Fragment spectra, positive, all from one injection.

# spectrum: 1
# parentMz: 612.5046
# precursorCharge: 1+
97.1010;7 (C7H13+)
111.1169;4
117.0911;6 (C6H13O2+)
131.0703;3
133.0860;100
177.1123;30
221.1376;2
264.2678;2
300.8350;26
313.3112;2
318.8457;15
328.8354;3
357.0695;6
357.1479;6
371.2258;4
484.1534;2
526.8251;2
595.0206;2
Interpretation: Likely formula C32H66O9 ([M+NH4]+, ion C32H70NO9+). Class: Organooxygen compounds. RT = 629 s.
Structure candidates for C32H66O9 [M+NH4]+, most likely first: CCCCCCCCCCCCCCCCOCCOCCOCCOCCOCCOCCOCCOCCO (50%) | other (50%)

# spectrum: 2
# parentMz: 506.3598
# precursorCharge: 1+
104.1069;21 (C5H14NO+)
124.9998;2 (C2H6O4P+)
166.0629;1
181.0262;6 (C5H10O5P+)
184.0735;9 (C5H15NO4P+)
240.0997;10 (C8H19NO5P+)
365.3048;1 (C23H41O3+)
446.2725;1
469.4048;1
506.3602;100 (C26H53NO6P+ precursor)
Interpretation: [M+H]+ of LPC O-18:2, C26H52NO6P. RT = 505 s

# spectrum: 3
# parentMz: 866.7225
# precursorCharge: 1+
311.1738;7
519.4303;5
521.4075;100 (C31H55NO5+•)
545.3834;22 (C33H53O6+)
547.4111;17
567.3616;5
569.3762;10
571.4029;9
593.4467;24 (C38H59NO4+•)
595.3889;9
597.4226;6
599.4337;24
601.4440;6
621.4229;8
623.5221;7
625.4146;5
831.6967;9
849.5997;79
Interpretation: Composition C55H96NO6+; not identified further. RT = 1577 s

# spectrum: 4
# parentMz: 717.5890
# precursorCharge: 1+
184.0155;100 (C7H7NO3P+)
576.4897;17
699.5789;13 (C40H80N2O5P+ (H2O lost))
Interpretation: Composition C40H82N2O6P+; not identified further. RT = 1162 s

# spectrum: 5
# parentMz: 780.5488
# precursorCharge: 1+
146.9819;55 (C2H5NaO4P+)
184.0735;20
465.2373;3
575.5040;30 (C37H67O4+)
597.4855;100
721.4781;73 (C39H71NaO8P+ (C3H9N lost))
780.5515;44 (C42H80NNaO8P+ precursor)
Interpretation: Likely formula C42H80NO8P ([M+Na]+, ion C42H80NNaO8P+). Class: Glycerophospholipids. RT = 1151 s

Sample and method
Mass spectrometer: LTQ Velos ETD
Run type: pooled QC
Method: LC-MS/MS lipidomics positive mode
Data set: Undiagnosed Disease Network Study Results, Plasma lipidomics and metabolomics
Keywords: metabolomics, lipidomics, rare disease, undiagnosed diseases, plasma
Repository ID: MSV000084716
